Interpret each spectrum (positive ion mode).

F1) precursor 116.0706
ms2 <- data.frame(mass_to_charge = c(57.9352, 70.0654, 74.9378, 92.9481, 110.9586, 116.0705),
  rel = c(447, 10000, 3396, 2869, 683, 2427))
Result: [M+H]+ of C5H9NO2: Proline, O=C(O)C1CCCN1. Confidence 0.97. It comes off at 2.8 min.
Annotated peaks: 116.0705 C5H10NO2+ (precursor) | 70.0654 C4H8N+ pyrrolinium (proline/pyrrolidine immonium)
Structure candidates for C5H9NO2 [M+H]+, most likely first: Proline, O=C(O)C1CCCN1: 97% | none of these: 3%

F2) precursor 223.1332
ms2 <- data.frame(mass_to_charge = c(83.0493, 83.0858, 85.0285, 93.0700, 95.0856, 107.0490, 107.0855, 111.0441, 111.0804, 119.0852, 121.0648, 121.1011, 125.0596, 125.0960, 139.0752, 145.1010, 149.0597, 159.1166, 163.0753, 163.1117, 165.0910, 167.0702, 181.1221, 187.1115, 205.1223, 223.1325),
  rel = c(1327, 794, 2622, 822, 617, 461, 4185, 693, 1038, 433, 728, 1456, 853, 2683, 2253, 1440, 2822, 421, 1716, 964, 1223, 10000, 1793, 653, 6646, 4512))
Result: Ion formula C13H19O3+; adduct and structure open. Confidence 1.00. It comes off at 2.9 min.
Annotated peaks: 223.1325 C13H19O3+ (precursor) | 205.1223 C13H17O2+ (H2O lost) | 187.1115 C13H15O+ (2 H2O lost) | 181.1221 C11H17O2+ (C2H2O lost) | 167.0702 C9H11O3+ (C4H8 lost) | 165.0910 C10H13O2+ (C3H6O lost) | 163.1117 C11H15O+ (C2H4O2 lost) | 163.0753 C10H11O2+ (C3H8O lost) | 159.1166 C12H15+ (CH2O2 + H2O lost) | 149.0597 C9H9O2+ (C4H10O lost) | 145.1010 C11H13+ (C2H6O3 lost) | 139.0752 C8H11O2+ (C5H8O lost) | 125.0960 C8H13O+ (C5H6O2 lost) | 125.0596 C7H9O2+ (C6H10O lost) | 121.1011 C9H13+ | 121.0648 C8H9O+ | 119.0852 C9H11+ | 111.0804 C7H11O+ | 111.0441 C6H7O2+ | 107.0855 C8H11+ | 107.0490 C7H7O+ | 95.0856 C7H11+ | 93.0700 C7H9+ | 85.0285 C4H5O2+ | 83.0858 C6H11+ | 83.0493 C5H7O+

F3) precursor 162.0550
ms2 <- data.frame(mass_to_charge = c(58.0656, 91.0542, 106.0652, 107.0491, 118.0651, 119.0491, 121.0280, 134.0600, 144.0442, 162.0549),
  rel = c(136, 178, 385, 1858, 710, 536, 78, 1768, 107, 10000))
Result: Ion formula C9H8NO2+; adduct and structure open. Confidence 1.00. It comes off at 3.1 min.
Annotated peaks: 162.0549 C9H8NO2+ (precursor) | 144.0442 C9H6NO+ (H2O lost) | 134.0600 C8H8NO+ (CO lost) | 121.0280 C7H5O2+ (C2H3N lost) | 119.0491 C8H7O+ (HNCO lost) | 118.0651 C8H8N+ (CO2 lost) | 107.0491 C7H7O+ (C2HNO lost) | 106.0652 C7H8N+ (C2O2 lost) | 91.0542 C7H7+ (C2HNO2 lost)

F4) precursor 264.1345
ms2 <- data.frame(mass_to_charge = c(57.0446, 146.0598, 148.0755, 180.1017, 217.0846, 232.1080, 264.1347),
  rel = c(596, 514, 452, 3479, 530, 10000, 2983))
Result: Ion C13H18N3O3+, likely [M+H]+ of C13H17N3O3; structure open. Confidence 0.90. It comes off at 3.0 min.
Annotated peaks: 264.1347 C13H18N3O3+ (precursor) | 232.1080 C12H14N3O2+ (CH4O lost) | 180.1017 C10H14NO2+ (C3H4N2O lost) | 148.0755 C9H10NO+ | 146.0598 C9H8NO+ | 57.0446 C2H5N2+

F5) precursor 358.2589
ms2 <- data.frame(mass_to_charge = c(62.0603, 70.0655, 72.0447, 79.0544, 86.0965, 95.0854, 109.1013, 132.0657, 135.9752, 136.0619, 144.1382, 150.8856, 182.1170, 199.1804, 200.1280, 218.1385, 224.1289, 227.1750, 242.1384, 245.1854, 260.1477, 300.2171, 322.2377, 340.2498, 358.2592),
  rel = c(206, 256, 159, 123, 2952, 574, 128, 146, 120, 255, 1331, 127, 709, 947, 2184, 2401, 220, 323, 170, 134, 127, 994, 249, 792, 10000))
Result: Best ion formula, uncertain: C19H36NO5+. Confidence 0.55. It comes off at 3.1 min.
Annotated peaks: 358.2592 C19H36NO5+ (precursor) | 322.2377 C19H32NO3+ (2 H2O lost) | 300.2171 C16H30NO4+ (C3H6O lost) | 242.1384 C12H20NO4+ | 218.1385 C10H20NO4+ | 200.1280 C10H18NO3+ | 182.1170 C10H16NO2+ | 144.1382 C8H18NO+ | 132.0657 C5H10NO3+ | 109.1013 C8H13+ | 95.0854 C7H11+ | 86.0965 C5H12N+ | 79.0544 C6H7+ | 72.0447 C3H6NO+ | 70.0655 C4H8N+ | 62.0603 C2H8NO+

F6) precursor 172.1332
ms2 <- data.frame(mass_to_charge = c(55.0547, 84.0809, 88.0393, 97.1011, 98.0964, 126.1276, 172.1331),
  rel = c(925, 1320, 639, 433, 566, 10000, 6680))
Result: Ion C9H18NO2+, likely [M+H]+ of C9H17NO2; structure open. Confidence 0.92. It comes off at 2.8 min.
Annotated peaks: 172.1331 C9H18NO2+ (precursor) | 126.1276 C8H16N+ (CH2O2 lost) | 98.0964 C6H12N+ (C3H6O2 lost) | 97.1011 C7H13+ (C2H5NO2 lost) | 88.0393 C3H6NO2+ (C6H12 lost) | 84.0809 C5H10N+ (C4H8O2 lost) | 55.0547 C4H7+
Structure candidates for C9H17NO2 [M+H]+, most likely first: 2-(cyclopropylamino)-4-methylpentanoic acid, CC(C)CC(NC1CC1)C(=O)O: 7% | 4-methyl-2-(prop-2-enylamino)pentanoic acid, C=CCNC(CC(C)C)C(=O)O: 7% | 3-methyl-2-(prop-2-enylamino)pentanoic acid, C=CCNC(C(=O)O)C(C)CC: 6% | 2-(cyclopropylamino)-3-methylpentanoic acid, CCC(C)C(NC1CC1)C(=O)O: 5% | none of these: 75%

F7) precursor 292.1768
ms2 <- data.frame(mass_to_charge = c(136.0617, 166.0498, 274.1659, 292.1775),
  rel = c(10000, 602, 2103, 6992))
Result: Ion C14H22N5O2+, likely [M+H]+ of C14H21N5O2; structure open. Confidence 0.91. It comes off at 3.0 min.
Annotated peaks: 292.1775 C14H22N5O2+ (precursor) | 274.1659 C14H20N5O+ (H2O lost) | 136.0617 C5H6N5+

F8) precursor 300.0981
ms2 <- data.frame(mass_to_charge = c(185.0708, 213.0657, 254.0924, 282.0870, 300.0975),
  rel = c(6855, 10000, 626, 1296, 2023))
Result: Ion C15H14N3O4+, likely [M+H]+ of C15H13N3O4; structure open. Confidence 1.00. It comes off at 3.0 min.
Annotated peaks: 300.0975 C15H14N3O4+ (precursor) | 282.0870 C15H12N3O3+ (H2O lost) | 254.0924 C14H12N3O2+ (CH2O2 lost) | 213.0657 C12H9N2O2+ (C3H5NO2 lost) | 185.0708 C11H9N2O+
Structure candidates for C15H13N3O4 [M+H]+, most likely first: O=C(NC(CO)C(=O)O)c1cc2c(cn1)[nH]c1ccccc12 (in silico): 20% | none of these: 80%

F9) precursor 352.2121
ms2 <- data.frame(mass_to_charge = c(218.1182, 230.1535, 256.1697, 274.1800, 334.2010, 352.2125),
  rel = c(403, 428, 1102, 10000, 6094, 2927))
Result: Ion C19H30NO5+, likely [M+H]+ of C19H29NO5; structure open. Confidence 0.94. It comes off at 3.0 min.
Annotated peaks: 352.2125 C19H30NO5+ (precursor) | 334.2010 C19H28NO4+ (H2O lost) | 274.1800 C17H24NO2+ (C2H6O3 lost) | 256.1697 C17H22NO+ (C2H8O4 lost) | 230.1535 C15H20NO+ | 218.1182 C13H16NO2+

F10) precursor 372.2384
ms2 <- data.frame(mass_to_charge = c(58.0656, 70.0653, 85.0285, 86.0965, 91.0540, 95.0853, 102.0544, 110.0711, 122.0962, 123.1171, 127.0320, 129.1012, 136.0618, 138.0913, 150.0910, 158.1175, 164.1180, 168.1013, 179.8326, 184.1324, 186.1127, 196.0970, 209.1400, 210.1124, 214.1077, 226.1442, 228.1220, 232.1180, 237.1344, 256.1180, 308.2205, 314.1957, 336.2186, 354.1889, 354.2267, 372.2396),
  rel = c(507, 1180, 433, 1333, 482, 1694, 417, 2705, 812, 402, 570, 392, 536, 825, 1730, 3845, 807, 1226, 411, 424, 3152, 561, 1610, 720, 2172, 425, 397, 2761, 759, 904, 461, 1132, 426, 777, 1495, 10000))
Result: Best ion formula, uncertain: C19H34NO6+. Confidence 0.80. It comes off at 3.1 min.
Annotated peaks: 372.2396 C19H34NO6+ (precursor) | 354.2267 C19H32NO5+ (H2O lost) | 314.1957 C16H28NO5+ (C3H6O lost) | 256.1180 C12H18NO5+ | 232.1180 C10H18NO5+ | 228.1220 C11H18NO4+ | 226.1442 C12H20NO3+ | 214.1077 C10H16NO4+ | 210.1124 C11H16NO3+ | 209.1400 C12H19NO2+• | 196.0970 C10H14NO3+ | 186.1127 C9H16NO3+ | 184.1324 C10H18NO2+ | 168.1013 C9H14NO2+ | 158.1175 C8H16NO2+ | 150.0910 C9H12NO+ | 138.0913 C8H12NO+ | 123.1171 C9H15+ | 122.0962 C8H12N+ | 102.0544 C4H8NO2+ | 95.0853 C7H11+ | 91.0540 C7H7+ | 86.0965 C5H12N+ | 85.0285 C4H5O2+ | 70.0653 C4H8N+ | 58.0656 C3H8N+
Structure candidates for C19H33NO6 [M+H]+, most likely first: CCCC=CC=CC(O)C1C(O)C(CC(O)(C(=O)O)C(C)C)N(C)C1O: 16% | none of these: 84%

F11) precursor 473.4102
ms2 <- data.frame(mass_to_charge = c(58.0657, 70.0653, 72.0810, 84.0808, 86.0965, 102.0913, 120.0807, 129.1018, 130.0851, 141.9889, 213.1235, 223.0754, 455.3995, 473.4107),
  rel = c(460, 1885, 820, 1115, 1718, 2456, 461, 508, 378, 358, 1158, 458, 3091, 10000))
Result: Best ion formula, uncertain: C30H53N2O2+. Confidence 0.71. It comes off at 2.8 min.
Annotated peaks: 473.4107 C30H53N2O2+ (precursor) | 455.3995 C30H51N2O+ (H2O lost) | 129.1018 C6H13N2O+ | 120.0807 C8H10N+ | 102.0913 C5H12NO+ | 86.0965 C5H12N+ | 84.0808 C5H10N+ | 72.0810 C4H10N+ | 70.0653 C4H8N+ | 58.0657 C3H8N+

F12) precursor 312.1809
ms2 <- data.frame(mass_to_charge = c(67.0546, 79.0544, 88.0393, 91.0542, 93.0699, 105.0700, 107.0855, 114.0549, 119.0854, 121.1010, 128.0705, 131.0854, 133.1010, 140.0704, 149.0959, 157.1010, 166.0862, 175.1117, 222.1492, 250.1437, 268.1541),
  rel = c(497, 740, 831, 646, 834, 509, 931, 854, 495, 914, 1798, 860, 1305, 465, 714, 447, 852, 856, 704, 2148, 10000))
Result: Best ion formula, uncertain: C16H26NO5+. Confidence 0.70. It comes off at 3.1 min.
Annotated peaks: 268.1541 C14H22NO4+ (C2H4O lost) | 250.1437 C14H20NO3+ (C2H6O2 lost) | 222.1492 C13H20NO2+ (C3H6O3 lost) | 175.1117 C12H15O+ | 166.0862 C9H12NO2+ | 157.1010 C12H13+ | 149.0959 C10H13O+ | 140.0704 C7H10NO2+ | 133.1010 C10H13+ | 131.0854 C10H11+ | 128.0705 C6H10NO2+ | 121.1010 C9H13+ | 119.0854 C9H11+ | 114.0549 C5H8NO2+ | 107.0855 C8H11+ | 105.0700 C8H9+ | 93.0699 C7H9+ | 91.0542 C7H7+ | 88.0393 C3H6NO2+ | 79.0544 C6H7+ | 67.0546 C5H7+

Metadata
Source given for the study: environmental samples
Acquired on: Q Exactive
Study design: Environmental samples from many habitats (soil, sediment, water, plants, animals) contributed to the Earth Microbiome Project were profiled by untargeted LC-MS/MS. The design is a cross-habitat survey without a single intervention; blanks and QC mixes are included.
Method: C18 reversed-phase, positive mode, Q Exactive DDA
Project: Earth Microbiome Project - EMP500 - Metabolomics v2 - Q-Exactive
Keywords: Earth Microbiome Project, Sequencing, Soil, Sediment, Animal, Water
